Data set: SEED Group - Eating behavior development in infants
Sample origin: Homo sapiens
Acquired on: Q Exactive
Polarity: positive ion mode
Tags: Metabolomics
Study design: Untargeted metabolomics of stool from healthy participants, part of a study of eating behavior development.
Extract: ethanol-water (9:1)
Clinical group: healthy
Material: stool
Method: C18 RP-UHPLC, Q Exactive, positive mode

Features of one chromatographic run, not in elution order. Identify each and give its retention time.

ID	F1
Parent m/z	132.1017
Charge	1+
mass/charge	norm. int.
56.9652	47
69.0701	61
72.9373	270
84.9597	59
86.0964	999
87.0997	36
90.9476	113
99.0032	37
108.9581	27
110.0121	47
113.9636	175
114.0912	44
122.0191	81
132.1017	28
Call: Ion C6H14NO2+, likely [M+H]+ of C6H13NO2; structure open. Likely class: Carboxylic acids and derivatives. Estimated probability 0.98. RT = 8 s.
Candidates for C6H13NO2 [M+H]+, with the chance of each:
- 0.25 Leucine, CC(C)CC(N)C(=O)O
- 0.12 Isoleucine, CCC(C)C(N)C(=O)O
- 0.05 Norleucine, CCCCC(N)C(=O)O
- 0.58 none of these
Assigned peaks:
- 132.1017: C6H14NO2+ precursor
- 114.0912: C6H12NO+ (H2O lost)
- 86.0964: C5H12N+ (CH2O2 lost)
- 69.0701: C5H9+ (CH5NO2 lost)

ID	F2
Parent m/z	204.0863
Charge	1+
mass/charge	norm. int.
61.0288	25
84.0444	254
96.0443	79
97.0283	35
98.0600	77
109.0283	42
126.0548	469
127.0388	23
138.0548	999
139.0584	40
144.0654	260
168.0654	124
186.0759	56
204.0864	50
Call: Ion formula C8H14NO5+; adduct and structure open. Likely class: Organooxygen compounds. May be an in-source fragment. Estimated probability 1.00. RT = 14 s.
Assigned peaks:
- 204.0864: C8H14NO5+ precursor
- 186.0759: C8H12NO4+ (H2O lost)
- 168.0654: C8H10NO3+ (2 H2O lost)
- 144.0654: C6H10NO3+ (C2H4O2 lost)
- 138.0548: C7H8NO2+ (CH6O3 lost)
- 126.0548: C6H8NO2+ (C2H6O3 lost)
- 109.0283: C6H5O2+ (C2H9NO3 lost)
- 98.0600: C5H8NO+ (C3H6O4 lost)
- 96.0443: C5H6NO+ (C3H8O4 lost)
- 84.0444: C4H6NO+ (C4H8O4 lost)

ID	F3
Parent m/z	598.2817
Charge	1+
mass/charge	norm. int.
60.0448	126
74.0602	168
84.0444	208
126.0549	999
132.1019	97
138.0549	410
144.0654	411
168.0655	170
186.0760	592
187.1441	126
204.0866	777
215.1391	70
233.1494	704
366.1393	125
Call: Ion C24H44N3O14+, likely [M+H]+ of C24H43N3O14; structure open. Likely class: Organooxygen compounds. Estimated probability 1.00. RT = 33 s.
Candidates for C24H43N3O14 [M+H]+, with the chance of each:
- 0.08 CCC(C)C(NC(=O)C(N)C(C)OC1OC(CO)C(O)C(OC2OC(CO)C(O)C(O)C2O)C1NC(C)=O)C(=O)O (in silico)
- 0.04 CC(=O)NC1C(OC(C)C(N)C(=O)NC(CC(C)C)C(=O)O)OC(CO)C(O)C1OC1OC(CO)C(O)C(O)C1O (in silico)
- 0.88 none of these
Assigned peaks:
- 366.1393: C14H24NO10+
- 233.1494: C10H21N2O4+
- 215.1391: C10H19N2O3+
- 204.0866: C8H14NO5+
- 187.1441: C9H19N2O2+
- 186.0760: C8H12NO4+
- 168.0655: C8H10NO3+
- 144.0654: C6H10NO3+
- 138.0549: C7H8NO2+
- 132.1019: C6H14NO2+
- 126.0549: C6H8NO2+
- 84.0444: C4H6NO+
- 74.0602: C3H8NO+
- 60.0448: C2H6NO+

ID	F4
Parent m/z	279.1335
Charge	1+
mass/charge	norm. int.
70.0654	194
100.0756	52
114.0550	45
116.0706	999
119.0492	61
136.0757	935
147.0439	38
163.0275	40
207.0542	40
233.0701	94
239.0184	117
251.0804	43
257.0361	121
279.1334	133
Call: [M+H]+ of C14H18N2O4. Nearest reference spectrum tyrosyl-proline, NC(Cc1ccc(O)cc1)C(=O)N1CCCC1C(=O)O; the fit is partial, so an isomer is as likely. Compound class: Carboxylic acids and derivatives. RT = 41 s.
Assigned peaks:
- 279.1334: C14H19N2O4+ precursor
- 147.0439: C9H7O2+ (C5H12N2O2 lost)
- 136.0757: C8H10NO+ (C6H9NO3 lost)
- 119.0492: C8H7O+ (C6H12N2O3 lost)
- 116.0706: C5H10NO2+ (C9H9NO2 lost)
- 114.0550: C5H8NO2+ (C9H11NO2 lost)
- 70.0654: C4H8N+

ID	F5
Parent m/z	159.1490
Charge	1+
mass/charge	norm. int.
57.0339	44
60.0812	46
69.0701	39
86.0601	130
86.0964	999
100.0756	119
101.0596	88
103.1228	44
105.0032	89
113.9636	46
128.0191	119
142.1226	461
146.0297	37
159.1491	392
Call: Level 2: C3:0 Cadaverine | C8H18N2O | [M+H]+ | CCC(=O)NCCCCCN. RT = 19 s.
Assigned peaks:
- 159.1491: C8H19N2O+ precursor
- 142.1226: C8H16NO+ (NH3 lost)
- 103.1228: C5H15N2+ (piece *NCCCCCN)
- 100.0756: C5H10NO+ (piece *CCNC(=O)CC)
- 86.0964: C5H12N+ (piece *CCCCCN)
- 86.0601: C4H8NO+ (piece *CNC(=O)CC)
- 69.0701: C5H9+ (C3H10N2O lost)
- 60.0812: C3H10N+ (C5H9NO lost)
- 57.0339: C3H5O+ (C5H14N2 lost)

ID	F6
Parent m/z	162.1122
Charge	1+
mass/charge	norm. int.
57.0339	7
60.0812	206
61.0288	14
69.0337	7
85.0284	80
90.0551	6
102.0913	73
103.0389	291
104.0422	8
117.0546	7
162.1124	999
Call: Ion formula C7H16NO3+; adduct and structure open. Estimated probability 1.00. RT = 18 s.
Assigned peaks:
- 162.1124: C7H16NO3+ precursor
- 103.0389: C4H7O3+ (C3H9N lost)
- 102.0913: C5H12NO+ (C2H4O2 lost)
- 85.0284: C4H5O2+ (C3H11NO lost)
- 61.0288: C2H5O2+ (C5H11NO lost)
- 60.0812: C3H10N+ (C4H6O3 lost)

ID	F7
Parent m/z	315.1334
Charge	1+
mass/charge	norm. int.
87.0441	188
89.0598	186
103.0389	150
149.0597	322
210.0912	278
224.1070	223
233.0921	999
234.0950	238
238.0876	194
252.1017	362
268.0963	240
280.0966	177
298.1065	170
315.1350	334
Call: Ion formula probably C17H19N2O4+. Estimated probability 0.63. RT = 110 s.
Assigned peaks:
- 315.1350: C17H19N2O4+ precursor
- 298.1065: C17H16NO4+ (NH3 lost)
- 280.0966: C17H14NO3+ (H2O + NH3 lost)
- 268.0963: C16H14NO3+ (CH5NO lost)
- 252.1017: C16H14NO2+ (CH5NO2 lost)
- 233.0921: C12H13N2O3+ (C5H6O lost)
- 224.1070: C15H14NO+ (C2H5NO3 lost)
- 210.0912: C14H12NO+ (C3H7NO3 lost)
- 149.0597: C9H9O2+ (C8H10N2O2 lost)
- 103.0389: C4H7O3+
- 87.0441: C4H7O2+

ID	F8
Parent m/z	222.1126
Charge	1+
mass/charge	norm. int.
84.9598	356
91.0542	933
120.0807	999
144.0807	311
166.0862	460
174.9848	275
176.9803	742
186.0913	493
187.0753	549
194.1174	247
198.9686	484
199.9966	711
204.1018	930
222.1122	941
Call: Ion formula C12H16NO3+; adduct and structure open. Estimated probability 0.97. RT = 60 s.
Assigned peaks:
- 222.1122: C12H16NO3+ precursor
- 204.1018: C12H14NO2+ (H2O lost)
- 194.1174: C11H16NO2+ (CO lost)
- 187.0753: C12H11O2+ (H2O + NH3 lost)
- 186.0913: C12H12NO+ (2 H2O lost)
- 166.0862: C9H12NO2+ (C3H4O lost)
- 144.0807: C10H10N+ (C2H6O3 lost)
- 120.0807: C8H10N+ (C4H6O3 lost)
- 91.0542: C7H7+ (C5H9NO3 lost)

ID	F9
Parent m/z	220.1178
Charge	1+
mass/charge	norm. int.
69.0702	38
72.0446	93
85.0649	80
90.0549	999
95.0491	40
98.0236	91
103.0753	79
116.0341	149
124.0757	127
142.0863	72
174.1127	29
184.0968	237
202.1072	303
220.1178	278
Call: [M+H]+, C9H17NO5, CC(C)(CO)C(O)C(=O)NCCC(=O)O, pantothenic acid [level 2]. Compound class: Organic oxygen compounds / Organooxygen compounds. RT = 27 s.
Assigned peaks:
- 220.1178: C9H18NO5+ precursor
- 202.1072: C9H16NO4+ (H2O lost)
- 184.0968: C9H14NO3+ (2 H2O lost)
- 174.1127: C8H16NO3+ (CH2O2 lost)
- 142.0863: C7H12NO2+ (C2H6O3 lost)
- 124.0757: C7H10NO+ (C2H8O4 lost)
- 116.0341: C4H6NO3+ (piece *C(=O)NCCC(=O)O)
- 103.0753: C5H11O2+ (piece *C(O)C(C)(C)CO)
- 98.0236: C4H4NO2+ (C5H14O3 lost)
- 95.0491: C6H7O+ (C3H11NO4 lost)
- 90.0549: C3H8NO2+ (C6H10O3 lost)
- 85.0649: C5H9O+ (C4H9NO4 lost)
- 72.0446: C3H6NO+ (C6H12O4 lost)
- 69.0702: C5H9+ (C4H9NO5 lost)

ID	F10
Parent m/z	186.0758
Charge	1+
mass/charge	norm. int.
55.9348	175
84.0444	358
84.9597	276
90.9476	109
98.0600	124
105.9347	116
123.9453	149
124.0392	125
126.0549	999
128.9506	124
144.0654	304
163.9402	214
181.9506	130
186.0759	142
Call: Ion formula C8H12NO4+; adduct and structure open. Estimated probability 1.00. RT = 5 s.
Candidates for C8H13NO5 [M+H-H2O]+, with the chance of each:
- 0.17 CC(=O)NC1C2OCC(O2)C(O)C1O
- 0.83 none of these
Assigned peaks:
- 186.0759: C8H12NO4+ precursor
- 144.0654: C6H10NO3+ (C2H2O lost)
- 126.0549: C6H8NO2+ (C2H4O2 lost)
- 124.0392: C6H6NO2+ (C2H6O2 lost)
- 98.0600: C5H8NO+ (C3H4O3 lost)
- 84.0444: C4H6NO+ (C4H6O3 lost)

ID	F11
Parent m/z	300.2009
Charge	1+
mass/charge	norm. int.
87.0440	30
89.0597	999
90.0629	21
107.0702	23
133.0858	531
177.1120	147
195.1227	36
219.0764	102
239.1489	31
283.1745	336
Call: Hexaethylene glycol, OCCOCCOCCOCCOCCOCCO; C12H26O7, [M+NH4]+. No standard was run. Likely class: Organooxygen compounds. Estimated probability 0.94. RT = 59 s.
Candidates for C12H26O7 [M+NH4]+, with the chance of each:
- 0.94 Hexaethylene glycol, OCCOCCOCCOCCOCCOCCO
- 0.06 none of these
Assigned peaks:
- 283.1745: C12H27O7+ (NH3 lost)
- 89.0597: C4H9O2+ (piece *CCOCCO)

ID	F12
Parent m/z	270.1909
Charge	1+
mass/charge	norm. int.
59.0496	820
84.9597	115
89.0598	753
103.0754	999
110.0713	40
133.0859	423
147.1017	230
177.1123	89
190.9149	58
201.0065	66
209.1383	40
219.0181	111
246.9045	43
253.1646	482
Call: 2,5,8,11,14-Pentaoxahexadecan-16-ol, COCCOCCOCCOCCOCCO; C11H24O6, [M+NH4]+. No standard was run. Likely class: Organooxygen compounds. Estimated probability 0.91. RT = 109 s.
Candidates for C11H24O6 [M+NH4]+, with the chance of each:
- 0.91 2,5,8,11,14-Pentaoxahexadecan-16-ol, COCCOCCOCCOCCOCCO
- 0.09 none of these
Assigned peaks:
- 253.1646: C11H25O6+ (NH3 lost)
- 177.1123: C8H17O4+ (C3H11NO2 lost)
- 147.1017: C7H15O3+ (piece *CCOCCOCCOC)
- 103.0754: C5H11O2+ (piece *CCOCCOC)
- 89.0598: C4H9O2+ (C7H19NO4 lost)
- 59.0496: C3H7O+

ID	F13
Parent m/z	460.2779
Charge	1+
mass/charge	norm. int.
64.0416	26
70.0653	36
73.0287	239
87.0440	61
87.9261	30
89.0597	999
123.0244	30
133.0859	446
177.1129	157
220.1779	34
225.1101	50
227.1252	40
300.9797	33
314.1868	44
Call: Ion C19H42NO11+, likely [M+NH4]+ of C19H38O11; structure open. Likely class: Carboxylic acids and derivatives. Estimated probability 0.94. RT = 108 s.
Candidates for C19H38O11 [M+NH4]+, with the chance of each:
- 0.21 O=COCCOCCOCCOCCOCCOCCOCCOCCOCCO (in silico)
- 0.79 none of these
Assigned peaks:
- 177.1129: C8H17O4+
- 89.0597: C4H9O2+
- 87.0440: C4H7O2+
- 73.0287: C3H5O2+

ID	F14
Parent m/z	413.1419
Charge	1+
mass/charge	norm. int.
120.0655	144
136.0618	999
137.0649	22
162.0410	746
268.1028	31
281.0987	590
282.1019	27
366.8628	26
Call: Putatively N6-Threonylcarbamoyladenosine (C15H20N6O8, [M+H]+): CC(O)C(NC(=O)Nc1ncnc2c1ncn2C1OC(CO)C(O)C1O)C(=O)O. Class: Nucleosides, nucleotides, and analogues / Purine nucleosides. RT = 112 s.
Assigned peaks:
- 281.0987: C10H13N6O4+ (piece *n1cnc2c(NC(=O)NC(C(=O)O)C(C)O)ncnc21)
- 162.0410: C6H4N5O+
- 136.0618: C5H6N5+ protonated adenine
- 120.0655: C4H10NO3+ (piece *NC(C(=O)O)C(C)O)

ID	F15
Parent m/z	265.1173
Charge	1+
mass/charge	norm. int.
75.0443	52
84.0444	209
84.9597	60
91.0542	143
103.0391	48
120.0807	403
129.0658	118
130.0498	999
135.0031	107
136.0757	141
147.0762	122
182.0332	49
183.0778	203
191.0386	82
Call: Formula C13H16N2O4, ion [M+H]+. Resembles Phenylacetylglutamine (NC(=O)CCC(NC(=O)Cc1ccccc1)C(=O)O) but not peak for peak; possibly an isomer. Belongs to Carboxylic acids and derivatives. RT = 94 s.
Assigned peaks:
- 147.0762: C5H11N2O3+ (C8H6O lost)
- 136.0757: C8H10NO+ (C5H7NO3 lost)
- 130.0498: C5H8NO3+ (C8H9NO lost)
- 129.0658: C5H9N2O2+ (C8H8O2 lost)
- 91.0542: C7H7+ (C6H10N2O4 lost)
- 84.0444: C4H6NO+ (C9H11NO3 lost)

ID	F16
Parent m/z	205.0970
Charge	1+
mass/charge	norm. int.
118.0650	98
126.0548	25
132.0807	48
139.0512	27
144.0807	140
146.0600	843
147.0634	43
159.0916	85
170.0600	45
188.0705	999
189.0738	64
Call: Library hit: Tryptophan; C11H12N2O2; [M+H]+; O=C(O)C(N)Cc1c[nH]c2ccccc12. Alternative with the same formula: O=C(O)CNCc1c[nH]c2ccccc12. Class: Indoles and derivatives. RT = 46 s.
Assigned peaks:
- 188.0705: C11H10NO2+ (NH3 lost)
- 170.0600: C11H8NO+ (H2O + NH3 lost)
- 159.0916: C10H11N2+ (CH2O2 lost)
- 146.0600: C9H8NO+ (C2H5NO lost)
- 144.0807: C10H10N+ (CH3NO2 lost)
- 132.0807: C9H10N+ (C2H3NO2 lost)
- 118.0650: C8H8N+ (C3H5NO2 lost)

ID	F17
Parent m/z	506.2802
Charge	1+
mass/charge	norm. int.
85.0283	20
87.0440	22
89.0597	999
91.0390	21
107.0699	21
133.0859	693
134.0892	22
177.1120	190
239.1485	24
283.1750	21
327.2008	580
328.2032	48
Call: Ion C20H44NO13+, likely [M+NH4]+ of C20H40O13; structure open. Likely class: Organooxygen compounds. Estimated probability 0.96. RT = 99 s.
Candidates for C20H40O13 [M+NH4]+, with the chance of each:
- 0.20 OCCOCCOCCOCCOCCOCCOCCOC1OC(CO)C(O)C(O)C1O (in silico)
- 0.80 none of these
Assigned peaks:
- 327.2008: C14H31O8+ (C6H13NO5 lost)
- 177.1120: C8H17O4+
- 89.0597: C4H9O2+

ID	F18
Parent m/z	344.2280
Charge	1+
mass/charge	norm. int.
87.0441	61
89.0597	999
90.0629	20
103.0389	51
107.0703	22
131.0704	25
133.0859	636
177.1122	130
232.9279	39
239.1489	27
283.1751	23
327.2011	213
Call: heptaethylene glycol, OCCOCCOCCOCCOCCOCCOCCO; C14H30O8, [M+NH4]+. No standard was run. Likely class: Organooxygen compounds. Estimated probability 0.96. RT = 116 s.
Candidates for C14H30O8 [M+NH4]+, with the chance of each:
- 0.96 heptaethylene glycol, OCCOCCOCCOCCOCCOCCOCCO
- 0.04 none of these
Assigned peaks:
- 327.2011: C14H31O8+ (NH3 lost)
- 177.1122: C8H17O4+ (piece *CCOCCOCCOCCO)
- 103.0389: C4H7O3+
- 89.0597: C4H9O2+ (piece *CCOCCO)
- 87.0441: C4H7O2+

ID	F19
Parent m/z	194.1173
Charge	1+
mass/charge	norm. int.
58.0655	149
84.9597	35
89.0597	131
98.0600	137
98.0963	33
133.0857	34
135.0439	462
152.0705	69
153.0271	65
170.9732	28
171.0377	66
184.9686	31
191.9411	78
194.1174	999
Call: Ion formula C11H16NO2+; adduct and structure open. Estimated probability 0.99. RT = 8 s.
Candidates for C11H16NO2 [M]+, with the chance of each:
- 0.06 C[N+](C)(C)CC(=O)c1ccc(O)cc1 (in silico)
- 0.04 (4-carboxyphenyl)methyl-trimethylazanium, C[N+](C)(C)Cc1ccc(C(=O)O)cc1
- 0.90 none of these
Assigned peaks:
- 194.1174: C11H16NO2+ precursor
- 152.0705: C8H10NO2+ (C3H6 lost)
- 135.0439: C8H7O2+ (C3H9N lost)
- 98.0963: C6H12N+ (C5H4O2 lost)
- 98.0600: C5H8NO+ (C6H8O lost)
- 58.0655: C3H8N+ (C8H8O2 lost)

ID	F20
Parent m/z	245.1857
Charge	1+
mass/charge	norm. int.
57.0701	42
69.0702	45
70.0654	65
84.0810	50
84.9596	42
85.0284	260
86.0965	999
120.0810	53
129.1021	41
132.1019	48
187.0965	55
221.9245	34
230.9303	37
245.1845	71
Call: Tentative: Leucylleucine (C12H24N2O3, [M+H]+), C(C)(C)CC(N=C(O)C(N)CC(C)C)C(=O)O, or a close isomer. Could also be H-Leu-Ile-OH (CCC(C)C(NC(=O)C(N)CC(C)C)C(=O)O). (Carboxylic acids and derivatives). RT = 105 s.
Assigned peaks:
- 245.1845: C12H25N2O3+ precursor
- 132.1019: C6H14NO2+ (C6H11NO lost)
- 129.1021: C6H13N2O+ (C6H12O2 lost)
- 120.0810: C8H10N+ (C4H15NO3 lost)
- 86.0965: C5H12N+ (C7H13NO3 lost)
- 84.0810: C5H10N+ (C7H15NO3 lost)
- 70.0654: C4H8N+ (C8H17NO3 lost)

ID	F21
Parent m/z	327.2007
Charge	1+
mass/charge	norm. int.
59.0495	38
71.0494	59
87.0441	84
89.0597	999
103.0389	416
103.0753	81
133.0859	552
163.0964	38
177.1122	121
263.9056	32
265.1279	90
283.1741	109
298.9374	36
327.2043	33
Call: heptaethylene glycol, OCCOCCOCCOCCOCCOCCOCCO; C14H30O8, [M+H]+. No standard was run. Likely class: Organooxygen compounds. Estimated probability 0.94. RT = 102 s.
Candidates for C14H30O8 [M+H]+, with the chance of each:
- 0.94 heptaethylene glycol, OCCOCCOCCOCCOCCOCCOCCO
- 0.06 none of these
Assigned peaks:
- 327.2043: C14H31O8+ precursor
- 283.1741: C12H27O7+ (C2H4O lost)
- 265.1279: C11H21O7+ (C3H10O lost)
- 177.1122: C8H17O4+ (piece *CCOCCOCCOCCO)
- 103.0753: C5H11O2+
- 103.0389: C4H7O3+
- 89.0597: C4H9O2+ (piece *CCOCCO)
- 87.0441: C4H7O2+
- 71.0494: C4H7O+

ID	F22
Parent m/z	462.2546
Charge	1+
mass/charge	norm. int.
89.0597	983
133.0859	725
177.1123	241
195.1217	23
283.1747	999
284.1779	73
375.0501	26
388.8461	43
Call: Ion C18H40NO12+, likely [M+NH4]+ of C18H36O12; structure open. Likely class: Organooxygen compounds. Estimated probability 0.98. RT = 57 s.
Candidates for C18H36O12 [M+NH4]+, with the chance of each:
- 0.20 OCCOCCOCCOCCOCCOCCOC1OC(CO)C(O)C(O)C1O (in silico)
- 0.80 none of these
Assigned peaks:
- 283.1747: C12H27O7+ (C6H13NO5 lost)
- 177.1123: C8H17O4+
- 89.0597: C4H9O2+

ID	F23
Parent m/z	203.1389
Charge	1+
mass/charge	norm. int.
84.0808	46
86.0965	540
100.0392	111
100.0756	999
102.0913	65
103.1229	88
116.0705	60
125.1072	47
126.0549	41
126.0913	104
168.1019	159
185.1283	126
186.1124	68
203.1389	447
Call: Ion formula C9H19N2O3+; adduct and structure open. Estimated probability 1.00. RT = 21 s.
Assigned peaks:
- 203.1389: C9H19N2O3+ precursor
- 186.1124: C9H16NO3+ (NH3 lost)
- 185.1283: C9H17N2O2+ (H2O lost)
- 168.1019: C9H14NO2+ (H2O + NH3 lost)
- 126.0913: C7H12NO+ (C2H7NO2 lost)
- 126.0549: C6H8NO2+ (C3H11NO lost)
- 125.1072: C7H13N2+ (C2H6O3 lost)
- 116.0705: C5H10NO2+ (C4H9NO lost)
- 103.1229: C5H15N2+ (C4H4O3 lost)
- 102.0913: C5H12NO+ (C4H7NO2 lost)
- 100.0756: C5H10NO+ (C4H9NO2 lost)
- 100.0392: C4H6NO2+ (C5H13NO lost)
- 86.0965: C5H12N+ (C4H7NO3 lost)
- 84.0808: C5H10N+ (C4H9NO3 lost)

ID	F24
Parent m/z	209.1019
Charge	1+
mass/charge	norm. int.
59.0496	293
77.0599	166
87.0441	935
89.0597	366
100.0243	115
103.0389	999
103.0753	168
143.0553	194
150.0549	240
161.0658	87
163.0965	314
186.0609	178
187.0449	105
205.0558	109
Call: Ion formula C8H17O6+; adduct and structure open. Estimated probability 1.00. RT = 25 s.
Assigned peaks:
- 163.0965: C7H15O4+ (CH2O2 lost)
- 103.0753: C5H11O2+ (C3H6O4 lost)
- 103.0389: C4H7O3+ (C4H10O3 lost)
- 89.0597: C4H9O2+ (C4H8O4 lost)
- 87.0441: C4H7O2+ (C4H10O4 lost)
- 77.0599: C3H9O2+ (C5H8O4 lost)
- 59.0496: C3H7O+ (C5H10O5 lost)

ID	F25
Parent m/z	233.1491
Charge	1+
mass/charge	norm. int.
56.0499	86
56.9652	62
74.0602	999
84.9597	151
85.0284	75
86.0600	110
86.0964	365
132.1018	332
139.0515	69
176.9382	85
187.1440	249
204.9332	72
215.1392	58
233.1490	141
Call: Ion formula C10H21N2O4+; adduct and structure open. Likely class: Carboxylic acids and derivatives. Estimated probability 1.00. RT = 37 s.
Assigned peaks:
- 233.1490: C10H21N2O4+ precursor
- 215.1392: C10H19N2O3+ (H2O lost)
- 187.1440: C9H19N2O2+ (CH2O2 lost)
- 132.1018: C6H14NO2+ (C4H7NO2 lost)
- 86.0964: C5H12N+ (C5H9NO4 lost)
- 86.0600: C4H8NO+ (C6H13NO3 lost)
- 85.0284: C4H5O2+ (C6H16N2O2 lost)
- 74.0602: C3H8NO+ (C7H13NO3 lost)
- 56.0499: C3H6N+ (C7H15NO4 lost)
